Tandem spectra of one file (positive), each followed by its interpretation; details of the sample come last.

{"title": 1, "precursorMz": 320.2073, "precursorCharge": "1+", "mz_values": [83.0857,97.0649,111.0442,111.0805,115.0755,129.0547,143.0704,143.1068,161.0810,289.1648], "intensity_values": [0.426,0.112,0.955,0.380,0.900,0.341,0.790,0.737,1.000,0.154], "ion": ["C6H11+","C6H9O+","C6H7O2+","C7H11O+","C6H11O2+","C6H9O3+ (C9H21NO3 lost)","C7H11O3+ (C8H19NO3 lost)","C8H15O2+ (C7H15NO4 lost)","C7H13O4+ (C8H17NO2 lost)","C14H25O6+ (CH5N lost)"]}
Result: Ion C15H30NO6+, likely [M+NH4]+ of C15H26O6; structure open. It comes off at 9.6 min.

{"title": 2, "precursorMz": 418.2443, "precursorCharge": "1+", "mz_values": [101.0599,111.0441,129.0547,136.0217,147.0654,183.1017,201.1121,329.1598,401.2185,418.2411], "intensity_values": [0.215,0.485,0.573,0.330,0.250,0.246,1.000,0.120,0.320,0.254], "ion": ["C5H9O2+","C6H7O2+","C6H9O3+","","C6H11O4+","C10H15O3+","C10H17O4+","C16H25O7+ (C4H11NO lost)","","C20H36NO8+ (precursor)"]}
Result: Composition C20H36NO8+; not identified further. It comes off at 9.6 min.

{"title": 3, "precursorMz": 342.2280, "precursorCharge": "1+", "mz_values": [149.0962,191.1067,229.1588,247.1695,257.1537,275.1642,279.1956,293.1748,311.1855,325.2014], "intensity_values": [0.355,0.200,0.489,0.327,0.236,1.000,0.987,0.578,0.250,0.427], "ion": ["C10H13O+ (C8H19NO4 lost)","","C16H21O+ (C2H11NO4 lost)","C16H23O2+ (C2H9NO3 lost)","C17H21O2+ (CH11NO3 lost)","C17H23O3+ (CH9NO2 lost)","C17H27O3+ (CH5NO2 lost)","C17H25O4+ (CH7NO lost)","C17H27O5+ (CH5N lost)","C18H29O5+ (NH3 lost)"]}
Result: Ion C18H32NO5+, likely [M+NH4]+ of C18H28O5; structure open. It comes off at 10.0 min.

{"title": 4, "precursorMz": 370.2595, "precursorCharge": "1+", "mz_values": [93.0699,95.0856,109.1015,121.1012,135.0804,257.1905,275.2008,285.1840,303.1949,317.2115], "intensity_values": [0.310,0.382,0.353,0.374,0.334,0.374,0.287,0.408,1.000,0.290], "ion": ["C7H9+","C7H11+","C8H13+","C9H13+","C9H11O+","C18H25O+ (C2H11NO4 lost)","C18H27O2+ (C2H9NO3 lost)","C19H25O2+ (CH11NO3 lost)","C19H27O3+ (CH9NO2 lost)","C20H29O3+ (2 H2O + NH3 lost)"]}
Result: Ion C20H36NO5+, likely [M+NH4]+ of C20H32O5; structure open. It comes off at 9.8 min.

{"title": 5, "precursorMz": 273.1853, "precursorCharge": "1+", "mz_values": [115.0754,145.1012,157.1013,159.1169,171.1169,199.1482,213.1638,223.1487,241.1590,273.1851], "intensity_values": [0.209,1.000,0.396,0.244,0.231,0.642,0.230,0.237,0.392,0.764], "ion": ["C6H11O2+ (C12H14 lost)","C11H13+ (C7H12O2 lost)","C12H13+ (C6H12O2 lost)","C12H15+ (C6H10O2 lost)","C13H15+ (C5H10O2 lost)","C15H19+ (C3H6O2 lost)","C16H21+ (C2H4O2 lost)","C17H19+ (CH6O2 lost)","C17H21O+ (CH4O lost)","C18H25O2+ (precursor)"]}
Result: Composition C18H25O2+; not identified further. It comes off at 9.7 min.

{"title": 6, "precursorMz": 210.1855, "precursorCharge": "1+", "mz_values": [83.0857,95.0857,99.0440,100.0475,111.1169,112.1203,128.1071,150.1362,172.1122,210.1854], "intensity_values": [0.203,0.015,0.022,0.013,0.037,0.048,0.704,0.014,0.046,1.000], "ion": ["C6H11+ (C7H13NO lost)","","","","C8H15+ (C5H9NO lost)","","C7H14NO+ (C6H10 lost)","","","C13H24NO+ (precursor)"]}
Result: Composition C13H24NO+; not identified further. It comes off at 9.8 min.
Candidates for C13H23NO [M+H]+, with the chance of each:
N,N-dicyclohexylformamide, O=CN(C1CCCCC1)C1CCCCC1: 0.22
N-cyclohexylcyclohexanecarboxamide, O=C(NC1CCCCC1)C1CCCCC1: 0.05
none of these: 0.73

{"title": 7, "precursorMz": 464.2862, "precursorCharge": "1+", "mz_values": [83.0857,97.1013,111.0805,125.0962,175.0967,189.1122,203.1277,245.1386,259.1543,429.2490], "intensity_values": [0.360,0.276,0.314,0.587,0.261,0.628,0.364,0.998,1.000,0.476], "ion": ["C6H11+","C7H13+","C7H11O+","C8H13O+","C8H15O4+","C9H17O4+","C10H19O4+","C12H21O5+","C13H23O5+","C22H37O8+ (H2O + NH3 lost)"]}
Result: Composition C22H42NO9+; not identified further. It comes off at 9.8 min.

{"title": 8, "precursorMz": 313.1802, "precursorCharge": "1+", "mz_values": [93.0700,107.0856,145.0648,171.1169,185.0962,197.0961,211.1120,267.1745,272.2947,313.1797], "intensity_values": [0.038,0.040,0.040,0.033,1.000,0.103,0.135,0.110,0.042,0.472], "ion": ["","","C10H9O+ (C10H16O2 lost)","","C13H13O+ (C7H12O2 lost)","C14H13O+ (C6H12O2 lost)","C15H15O+ (C5H10O2 lost)","C19H23O+ (CH2O2 lost)","","C20H25O3+ (precursor)"]}
Result: Composition C20H25O3+; not identified further. It comes off at 10.1 min.

{"title": 9, "precursorMz": 289.1802, "precursorCharge": "1+", "mz_values": [161.0962,187.1481,197.1326,211.1482,215.1432,229.1590,239.1429,257.1538,271.1700,289.1806], "intensity_values": [0.337,0.126,0.124,0.126,0.173,0.151,0.121,0.168,0.139,1.000], "ion": ["C11H13O+ (C7H12O2 lost)","C14H19+ (C4H6O3 lost)","C15H17+ (C3H8O3 lost)","C16H19+ (C2H6O3 lost)","C15H19O+ (C3H6O2 lost)","C16H21O+ (C2H4O2 lost)","C17H19O+ (CH6O2 lost)","C17H21O2+ (CH4O lost)","C18H23O2+ (H2O lost)","C18H25O3+ (precursor)"]}
Result: Composition C18H25O3+; not identified further. It comes off at 9.8 min.

{"title": 10, "precursorMz": 272.2951, "precursorCharge": "1+", "mz_values": [85.1013,86.0602,100.1121,145.1016,160.1332,163.1121,191.1068,212.2010,240.1958,272.2948], "intensity_values": [0.208,0.022,0.234,0.019,0.181,0.019,0.045,0.035,0.034,1.000], "ion": ["C6H13+ (C11H25NO lost)","","C6H14N+ (C11H24O lost)","","","","","","","C17H38NO+ (precursor)"]}
Result: Ion C17H38NO+, likely [M+H]+ of C17H37NO; structure open. It comes off at 9.9 min.

{"title": 11, "precursorMz": 338.2543, "precursorCharge": "1+", "mz_values": [83.0857,87.0442,89.0598,101.0961,103.0390,103.0754,117.0910,131.1067,145.1223,203.1277], "intensity_values": [0.032,0.193,1.000,0.116,0.170,0.131,0.040,0.131,0.713,0.116], "ion": ["","C4H7O2+","C4H9O2+","C6H13O+","C4H7O3+","C5H11O2+","","C7H15O2+","C8H17O2+ (C8H19NO4 lost)",""]}
Result: Ion C16H36NO6+, likely [M+NH4]+ of C16H32O6; structure open. It comes off at 9.9 min.
Candidates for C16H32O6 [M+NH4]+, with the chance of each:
2-(2-butoxyethoxy)ethyl 2-(2-butoxyethoxy)acetate, CCCCOCCOCCOC(=O)COCCOCCCC: 0.46
none of these: 0.54

{"title": 12, "precursorMz": 286.2744, "precursorCharge": "1+", "mz_values": [86.0602,95.0856,100.0758,118.0863,209.1537,219.1382,237.1487,268.2638,269.1751,286.2751], "intensity_values": [0.061,0.021,0.143,0.017,0.018,0.038,0.016,1.000,0.017,0.325], "ion": ["C4H8NO+","","C5H10NO+ (C12H26O lost)","","","","","C17H34NO+ (H2O lost)","","C17H36NO2+ (precursor)"]}
Result: Ion C17H36NO2+, likely [M+H]+ of C17H35NO2; structure open. It comes off at 9.6 min.

{"title": 13, "precursorMz": 352.3064, "precursorCharge": "1+", "mz_values": [83.0857,85.1014,89.0598,107.0703,111.1169,133.0860,151.0968,177.1123,195.1228,335.2794], "intensity_values": [0.077,0.539,1.000,0.072,0.123,0.522,0.079,0.145,0.736,0.620], "ion": ["C6H11+","C6H13+","","C4H11O3+","C8H15+","","C6H15O4+","","C8H19O5+ (C10H23N lost)","C18H39O5+ (NH3 lost)"]}
Result: Ion C18H42NO5+, likely [M+NH4]+ of C18H38O5; structure open. It comes off at 10.2 min.
Candidates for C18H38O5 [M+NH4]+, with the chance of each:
2-[2-[2-(2-decoxyethoxy)ethoxy]ethoxy]ethanol, CCCCCCCCCCOCCOCCOCCOCCO: 0.37
2-[2-[2-[2-(8-methylnonoxy)ethoxy]ethoxy]ethoxy]ethanol, CC(C)CCCCCCCOCCOCCOCCOCCO: 0.05
none of these: 0.58

{"title": 14, "precursorMz": 186.1855, "precursorCharge": "1+", "mz_values": [83.0858,85.1013,88.0758,95.0856,100.0758,102.0914,116.1070,130.1228,186.1853], "intensity_values": [0.007,0.008,0.176,0.007,0.008,0.107,0.032,0.009,1.000], "ion": ["C6H11+ (C5H13NO lost)","C6H13+ (C5H11NO lost)","C4H10NO+ (C7H14 lost)","","C5H10NO+ (C6H14 lost)","C5H12NO+ (C6H12 lost)","C6H14NO+ (C5H10 lost)","C7H16NO+ (C4H8 lost)","C11H24NO+ (precursor)"]}
Result: Composition C11H24NO+; not identified further. It comes off at 9.7 min.

{"title": 15, "precursorMz": 454.2937, "precursorCharge": "1+", "mz_values": [83.0857,87.0442,111.0805,139.0754,143.0703,157.0860,189.1125,249.0890,263.1047,313.2738], "intensity_values": [0.183,0.146,0.356,0.122,0.201,0.152,0.162,0.544,1.000,0.708], "ion": ["C6H11+","C4H7O2+","C7H11O+","C8H11O2+","C7H11O3+","C8H13O3+","C9H17O4+","C10H18O5P+","","C19H37O3+ (C2H8NO4P lost)"]}
Result: Level 3: LPE 16:0 | C21H44NO7P | [M+H]+. The spectrum gives chain length, not branching or attachment site. It comes off at 10.2 min.

{"title": 16, "precursorMz": 281.2115, "precursorCharge": "1+", "mz_values": [95.0856,107.0856,119.0855,121.1011,133.1013,147.1168,175.1119,207.1376,249.1485,281.2126], "intensity_values": [0.701,0.676,0.699,0.744,0.747,0.681,0.682,1.000,0.783,0.719], "ion": ["C7H11+ (C10H18O3 lost)","C8H11+ (C9H18O3 lost)","C9H11+ (C8H18O3 lost)","C9H13+ (C8H16O3 lost)","C10H13+ (C7H16O3 lost)","C11H15+ (C6H14O3 lost)","","C13H19O2+ (C4H10O lost)","","C17H29O3+ (precursor)"]}
Result: Composition C17H29O3+; not identified further. It comes off at 9.8 min.

{"title": 17, "precursorMz": 319.1909, "precursorCharge": "1+", "mz_values": [101.0598,107.0855,109.1012,117.0547,129.0546,133.1012,187.0964,287.1640,301.2160,319.1900], "intensity_values": [0.308,0.199,0.209,0.236,0.252,0.203,0.264,0.219,0.209,1.000], "ion": ["C5H9O2+","C8H11+","C8H13+","C5H9O3+","C6H9O3+ (C13H18O lost)","C10H13+ (C9H14O4 lost)","C9H15O4+ (C10H12 lost)","C18H23O3+ (CH4O lost)","","C19H27O4+ (precursor)"]}
Result: Composition C19H27O4+; not identified further. It comes off at 10.0 min.

{"title": 18, "precursorMz": 269.2115, "precursorCharge": "1+", "mz_values": [83.0857,93.0700,107.0856,109.1013,127.1118,133.1012,151.1118,169.1224,187.1329,269.2123], "intensity_values": [1.000,0.089,0.087,0.161,0.146,0.294,0.461,0.293,0.198,0.081], "ion": ["C6H11+ (C10H18O3 lost)","C7H9+ (C9H20O3 lost)","C8H11+ (C8H18O3 lost)","C8H13+ (C8H16O3 lost)","C8H15O+ (C8H14O2 lost)","C10H13+ (C6H16O3 lost)","C10H15O+ (C6H14O2 lost)","C10H17O2+ (C6H12O lost)","C10H19O3+ (C6H10 lost)","C16H29O3+ (precursor)"]}
Result: Composition C16H29O3+; not identified further. It comes off at 9.9 min.

{"title": 19, "precursorMz": 275.2010, "precursorCharge": "1+", "mz_values": [105.0700,119.0857,147.1169,159.1170,183.1169,201.1638,225.1640,243.1747,257.1538,275.2008], "intensity_values": [0.999,0.480,0.808,0.377,0.381,0.495,0.552,0.744,0.523,1.000], "ion": ["C8H9+ (C10H18O2 lost)","C9H11+ (C9H16O2 lost)","C11H15+ (C7H12O2 lost)","C12H15+ (C6H12O2 lost)","","C15H21+ (C3H6O2 lost)","C17H21+ (CH6O2 lost)","C17H23O+ (CH4O lost)","","C18H27O2+ (precursor)"]}
Result: Composition C18H27O2+; not identified further. It comes off at 10.0 min.

{"title": 20, "precursorMz": 318.2070, "precursorCharge": "1+", "mz_values": [95.0856,171.1169,173.1326,185.0961,186.1040,191.1431,199.1117,223.1694,283.1694,301.1786], "intensity_values": [0.102,0.168,0.304,0.092,0.092,0.312,0.142,0.309,1.000,0.155], "ion": ["C7H11+","C13H15+ (C6H13NO3 lost)","C13H17+ (C6H11NO3 lost)","C13H13O+ (C6H15NO2 lost)","","C13H19O+ (C6H9NO2 lost)","C14H15O+ (C5H13NO2 lost)","C14H23O2+ (C5H5NO lost)","C19H23O2+ (H2O + NH3 lost)",""]}
Result: Ion C19H28NO3+, likely [M+NH4]+ of C19H24O3; structure open. It comes off at 9.7 min.

{"title": 21, "precursorMz": 328.1912, "precursorCharge": "1+", "mz_values": [95.0855,107.0856,121.1010,133.1010,149.0600,200.1070,215.1071,250.1724,282.1854,328.1908], "intensity_values": [0.073,0.092,0.068,0.065,0.153,0.234,0.071,0.074,0.164,1.000], "ion": ["C7H11+","C8H11+","C9H13+","C10H13+ (C10H13NO3 lost)","C9H9O2+ (C11H17NO lost)","C13H14NO+ (C7H12O2 lost)","C14H15O2+ (C6H11NO lost)","C19H22+•","C19H24NO+ (CH2O2 lost)","C20H26NO3+ (precursor)"]}
Result: Composition C20H26NO3+; not identified further. It comes off at 9.9 min.

{"title": 22, "precursorMz": 318.2278, "precursorCharge": "1+", "mz_values": [83.0493,109.1012,111.0441,181.1587,219.1381,237.1485,251.1643,255.1589,269.1757,272.2087], "intensity_values": [0.367,0.349,0.641,0.303,0.493,0.664,0.317,1.000,0.454,0.478], "ion": ["C5H7O+","C8H13+","C6H7O2+","C12H21O+ (C4H11NO4 lost)","C14H19O2+ (C2H13NO3 lost)","C14H21O3+ (C2H11NO2 lost)","C15H23O3+ (CH9NO2 lost)","C14H23O4+ (C2H9NO lost)","C15H25O4+ (CH7NO lost)",""]}
Result: Ion C16H32NO5+, likely [M+NH4]+ of C16H28O5; structure open. It comes off at 10.1 min.

{"title": 23, "precursorMz": 376.3216, "precursorCharge": "1+", "mz_values": [81.0700,91.0543,95.0855,107.0855,109.1012,113.0597,121.1011,284.2586,287.2021,376.3213], "intensity_values": [0.015,0.419,0.019,0.012,0.013,0.031,0.011,0.272,0.012,1.000], "ion": ["","C7H7+","C7H11+","","","C6H9O2+","","C17H34NO2+ (C7H8 lost)","","C24H42NO2+ (precursor)"]}
Result: Ion C24H42NO2+, likely [M]+ of C24H42NO2; structure open. It comes off at 9.8 min.

{"title": 24, "precursorMz": 324.2174, "precursorCharge": "1+", "mz_values": [81.0701,119.0856,145.1012,201.1637,211.1481,229.1588,257.1537,275.1645,293.1748,307.1905], "intensity_values": [0.143,0.143,0.156,0.250,0.282,0.423,0.311,0.278,0.182,1.000], "ion": ["C6H9+","C9H11+","C11H13+ (C7H17NO4 lost)","C15H21+ (C3H9NO4 lost)","C16H19+ (C2H11NO4 lost)","C16H21O+ (C2H9NO3 lost)","C17H21O2+ (CH9NO2 lost)","C17H23O3+ (CH7NO lost)","C17H25O4+ (CH5N lost)","C18H27O4+ (NH3 lost)"]}
Result: Ion C18H30NO4+, likely [M+NH4]+ of C18H26O4; structure open. It comes off at 9.8 min.
Candidates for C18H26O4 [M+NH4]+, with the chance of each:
COC(=O)CCC1(C)C(C)CCC23COC(=O)C2=CCCC31: 0.10
COC(=O)C1CC2C(=CCC3C(C)(C)CCCC23C)C(=O)O1: 0.06
none of these: 0.84

{"title": 25, "precursorMz": 333.2430, "precursorCharge": "1+", "mz_values": [81.0701,95.0856,107.0856,109.1012,119.0856,121.1013,123.0804,135.1168,147.1169,159.1169], "intensity_values": [0.755,0.821,0.852,0.739,0.692,0.883,0.828,0.836,1.000,0.788], "ion": ["C6H9+","C7H11+","C8H11+","C8H13+","C9H11+","C9H13+","C8H11O+","C10H15+ (C11H18O3 lost)","C11H15+ (C10H18O3 lost)","C12H15+ (C9H18O3 lost)"]}
Result: Composition C21H33O3+; not identified further. It comes off at 9.7 min.

{"title": 26, "precursorMz": 316.3215, "precursorCharge": "1+", "mz_values": [85.1014,88.0758,95.0856,106.0863,109.1012,155.1068,203.1795,267.1957,275.1622,316.3214], "intensity_values": [0.020,0.137,0.016,0.236,0.013,0.014,0.017,0.034,0.015,1.000], "ion": ["C6H13+","","C7H11+","","C8H13+","","","","","C19H42NO2+ (precursor)"]}
Result: Composition C19H42NO2+; not identified further. Likely class: Fatty Acyls. It comes off at 10.0 min.

{"title": 27, "precursorMz": 328.2123, "precursorCharge": "1+", "mz_values": [81.0700,95.0856,103.0390,107.0492,109.1013,121.0497,135.0804,177.1126,261.1853,279.1960], "intensity_values": [0.055,0.080,0.172,0.314,0.053,0.057,1.000,0.100,0.080,0.071], "ion": ["C6H9+","C7H11+","C4H7O3+","C7H7O+","C8H13+","C4H9O4+","C9H11O+ (C8H19NO4 lost)","","",""]}
Result: Composition C17H30NO5+; not identified further. It comes off at 10.2 min.

{"title": 28, "precursorMz": 253.2165, "precursorCharge": "1+", "mz_values": [83.0857,107.0856,113.0598,127.0754,135.1168,141.0910,179.1068,197.1172,197.1535,253.2167], "intensity_values": [0.143,0.143,0.173,0.239,0.201,1.000,0.169,0.334,0.374,0.332], "ion": ["C6H11+ (C10H18O2 lost)","C8H11+ (C8H18O2 lost)","C6H9O2+ (C10H20 lost)","C7H11O2+ (C9H18 lost)","C10H15+ (C6H14O2 lost)","C8H13O2+ (C8H16 lost)","","","C12H21O2+ (C4H8 lost)","C16H29O2+ (precursor)"]}
Result: Composition C16H29O2+; not identified further. It comes off at 9.7 min.

{"title": 29, "precursorMz": 291.1959, "precursorCharge": "1+", "mz_values": [81.0701,145.1012,157.1013,171.1169,199.1480,213.1638,241.1588,259.1695,273.1849,291.1950], "intensity_values": [0.361,1.000,0.497,0.361,0.376,0.634,0.798,0.669,0.640,0.365], "ion": ["C6H9+","C11H13+ (C7H14O3 lost)","C12H13+ (C6H14O3 lost)","C13H15+ (C5H12O3 lost)","C15H19+ (C3H8O3 lost)","C16H21+ (C2H6O3 lost)","C17H21O+ (CH6O2 lost)","C17H23O2+ (CH4O lost)","C18H25O2+ (H2O lost)","C18H27O3+ (precursor)"]}
Result: Composition C18H27O3+; not identified further. It comes off at 9.7 min.

{"title": 30, "precursorMz": 344.2437, "precursorCharge": "1+", "mz_values": [115.0391,133.1012,149.0963,175.1118,193.1223,249.1850,263.2005,277.1799,281.2113,309.2066], "intensity_values": [0.265,0.126,0.142,0.142,0.130,0.259,0.206,0.127,1.000,0.436], "ion": ["C5H7O3+","C10H13+","C10H13O+ (C8H21NO4 lost)","C12H15O+ (C6H19NO4 lost)","","C16H25O2+ (C2H9NO3 lost)","C17H27O2+ (CH7NO3 lost)","C17H25O3+ (CH9NO2 lost)","C17H29O3+ (CH5NO2 lost)","C18H29O4+ (H2O + NH3 lost)"]}
Result: Ion C18H34NO5+, likely [M+NH4]+ of C18H30O5; structure open. It comes off at 9.8 min.

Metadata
Source given for the study: environmental samples
Acquired on: Q Exactive
Preparation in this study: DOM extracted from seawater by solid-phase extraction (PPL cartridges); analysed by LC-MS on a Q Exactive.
This injection: extract: solid-phase extraction (PPL); method: Q Exactive LC-MS; setting: coral reef; material: coral reef seawater dissolved organic matter
Data set: DOM - Curacao Coral Reef
Repository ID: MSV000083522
